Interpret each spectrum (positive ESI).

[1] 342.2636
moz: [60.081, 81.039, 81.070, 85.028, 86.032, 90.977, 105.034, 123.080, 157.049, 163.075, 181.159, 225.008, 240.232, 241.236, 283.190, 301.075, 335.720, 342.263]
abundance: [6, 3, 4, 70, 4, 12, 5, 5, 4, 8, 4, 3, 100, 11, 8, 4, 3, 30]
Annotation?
CAR 12:1, C19H35NO4, [M+H]+; acylcarnitine by its class-specific fragments. Eluted at 4.2 min.
Fragment ions: 342.263 C19H36NO4+ (precursor); 283.190 C16H27O4+ (loss of C3H9N); 240.232 C15H30NO+ (loss of C4H6O3); 181.159 C12H21O+ (loss of C7H15NO3); 163.075 C10H11O2+ (loss of C9H25NO2); 157.049 C7H9O4+ (loss of C12H27N); 123.080 C8H11O+; 105.034 C7H5O+; 85.028 C4H5O2+; 81.070 C6H9+; 60.081 C3H10N+

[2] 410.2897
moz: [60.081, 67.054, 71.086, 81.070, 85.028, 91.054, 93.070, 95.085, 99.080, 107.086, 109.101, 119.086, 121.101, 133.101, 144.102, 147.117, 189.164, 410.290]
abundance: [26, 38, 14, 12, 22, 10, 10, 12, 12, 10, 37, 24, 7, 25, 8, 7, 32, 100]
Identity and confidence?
[M+H]+ of CAR 16:3;O, C23H39NO5 (rule-based lipid annotation). Eluted at 4.4 min.
Fragment ions: 410.290 C23H40NO5+ (precursor); 189.164 C14H21+; 147.117 C11H15+; 144.102 C7H14NO2+; 133.101 C10H13+; 121.101 C9H13+; 119.086 C9H11+; 109.101 C8H13+; 107.086 C8H11+; 99.080 C6H11O+; 95.085 C7H11+; 93.070 C7H9+; 91.054 C7H7+; 85.028 C4H5O2+; 81.070 C6H9+; 71.086 C5H11+; 67.054 C5H7+; 60.081 C3H10N+

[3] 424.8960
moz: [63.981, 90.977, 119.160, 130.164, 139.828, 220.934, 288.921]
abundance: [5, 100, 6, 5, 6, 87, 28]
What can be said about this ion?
Not annotated. Eluted at 4.3 min.

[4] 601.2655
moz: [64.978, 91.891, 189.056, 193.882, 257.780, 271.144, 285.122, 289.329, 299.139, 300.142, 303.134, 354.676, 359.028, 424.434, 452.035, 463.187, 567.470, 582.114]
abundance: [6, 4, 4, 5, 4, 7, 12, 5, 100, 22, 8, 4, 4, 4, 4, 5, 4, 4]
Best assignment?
C33H37N4O7+; most likely C33H36N4O7 as [M+H]+. No structure assigned. Class: Tetrapyrroles and derivatives. Estimated probability 0.90. Eluted at 4.2 min.
Chance of each structure for C33H36N4O7 [M+H]+: C=CC1=C(C)C(=Cc2[nH]c(Cc3[nH]c(C=C4NC(=O)C(C)=C4C=C)c(C)c3CCC(=O)O)c(CCC(=O)O)c2C)[NH+]([O-])C1=O: 0.05; C=CC1=C(C)C(=Cc2[nH]c(Cc3[nH]c(C4OC45NC(=O)C(C)=C5C=C)c(C)c3CCC(=O)O)c(CCC(=O)O)c2C)NC1=O: 0.04; C=CC1=C(C)C(=Cc2[nH]c(Cc3[nH]c(C=C4NC(=O)C(C)=C4C4CO4)c(C)c3CCC(=O)O)c(CCC(=O)O)c2C)NC1=O (in silico): 0.04; not listed: 0.87
Fragment ions: 463.187 C26H27N2O6+ (loss of C7H10N2O); 303.134 C16H19N2O4+; 299.139 C17H19N2O3+; 285.122 C16H17N2O3+; 271.144 C16H19N2O2+

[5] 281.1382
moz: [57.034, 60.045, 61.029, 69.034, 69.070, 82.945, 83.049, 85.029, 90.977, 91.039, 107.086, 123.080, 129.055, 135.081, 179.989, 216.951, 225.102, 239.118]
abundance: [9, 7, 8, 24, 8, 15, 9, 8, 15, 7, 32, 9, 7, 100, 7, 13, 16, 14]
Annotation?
The ion is C15H21O5+. Estimated probability 1.00. Eluted at 4.8 min.
Chance of each structure for C15H22O6 [M+H-H2O]+: Cc1ccc(C2OC(CO)C(O)C(C(O)CO)O2)cc1C: 0.27; Cc1ccc(C2OCC(O)C(C(O)C(O)CO)O2)cc1C: 0.09; Cc1ccc(C2OCC(O)C(C(O)C(O)CO)O2)c(C)c1: 0.07; not listed: 0.57
Fragment ions: 135.081 C9H11O+ (loss of C6H10O4); 129.055 C6H9O3+ (loss of C9H12O2); 123.080 C8H11O+ (loss of C7H10O4); 107.086 C8H11+ (loss of C7H10O5); 91.039 C3H7O3+ (loss of C12H14O2); 85.029 C4H5O2+ (loss of C11H16O3); 83.049 C5H7O+ (loss of C10H14O4); 69.070 C5H9+; 69.034 C4H5O+; 61.029 C2H5O2+; 57.034 C3H5O+

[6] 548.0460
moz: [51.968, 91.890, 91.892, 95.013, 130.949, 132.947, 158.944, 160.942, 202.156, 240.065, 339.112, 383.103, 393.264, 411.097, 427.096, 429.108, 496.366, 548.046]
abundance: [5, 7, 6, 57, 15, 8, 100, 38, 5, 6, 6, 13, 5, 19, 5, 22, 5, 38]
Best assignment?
Not annotated. Eluted at 4.8 min.

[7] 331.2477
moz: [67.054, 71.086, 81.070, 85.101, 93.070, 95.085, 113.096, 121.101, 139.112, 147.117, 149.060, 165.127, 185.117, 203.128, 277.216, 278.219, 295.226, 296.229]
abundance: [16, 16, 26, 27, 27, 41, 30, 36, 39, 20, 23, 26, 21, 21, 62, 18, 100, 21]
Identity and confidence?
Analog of FA 18:1;O2; mass difference +15.9949, +O. (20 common, 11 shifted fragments) Ion C18H35O5+, neutral C18H34O5. Treat the relationship as a lead only. Eluted at 4.4 min.
Fragment ions: 295.226 C18H31O3+ (loss of 2 H2O); 277.216 C18H29O2+ (loss of 3 H2O); 203.128 C10H19O4+ (loss of C8H16O); 165.127 C11H17O+ (loss of C7H18O4); 149.060 C9H9O2+ (loss of C9H26O3); 147.117 C11H15+ (loss of C7H20O5); 139.112 C9H15O+ (loss of C9H20O4); 121.101 C9H13+; 113.096 C7H13O+; 95.085 C7H11+; 93.070 C7H9+; 85.101 C6H13+; 81.070 C6H9+; 71.086 C5H11+; 67.054 C5H7+

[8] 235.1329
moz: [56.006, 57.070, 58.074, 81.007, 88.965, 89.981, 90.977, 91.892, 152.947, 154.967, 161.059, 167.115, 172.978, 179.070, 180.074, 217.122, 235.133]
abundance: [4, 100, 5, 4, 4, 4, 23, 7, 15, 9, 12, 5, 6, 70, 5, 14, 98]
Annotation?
C14H19O3+; most likely C14H18O3 as [M+H]+. No structure assigned. Estimated probability 0.96. Eluted at 4.6 min.
Chance of each structure for C14H18O3 [M+H]+: 7-tert-butyl-5,8-dihydroxy-3,4-dihydro-2H-naphthalen-1-one, CC(C)(C)c1cc(O)c2c(c1O)C(=O)CCC2: 0.09; 1-(3-acetyl-5-tert-butyl-2-hydroxyphenyl)ethanone, CC(=O)c1cc(C(C)(C)C)cc(C(C)=O)c1O: 0.04; CC(C)(C)c1cc(C(=O)O)c(O)c2c1CCC2: 0.04; not listed: 0.83
Fragment ions: 235.133 C14H19O3+ (precursor); 217.122 C14H17O2+ (loss of H2O); 179.070 C10H11O3+ (loss of C4H8); 161.059 C10H9O2+ (loss of C4H10O); 57.070 C4H9+ (loss of C10H10O3)

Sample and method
Species: Mus sp.
MS platform: Q Exactive
This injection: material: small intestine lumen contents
Title: Mice GI lumen contents
Repository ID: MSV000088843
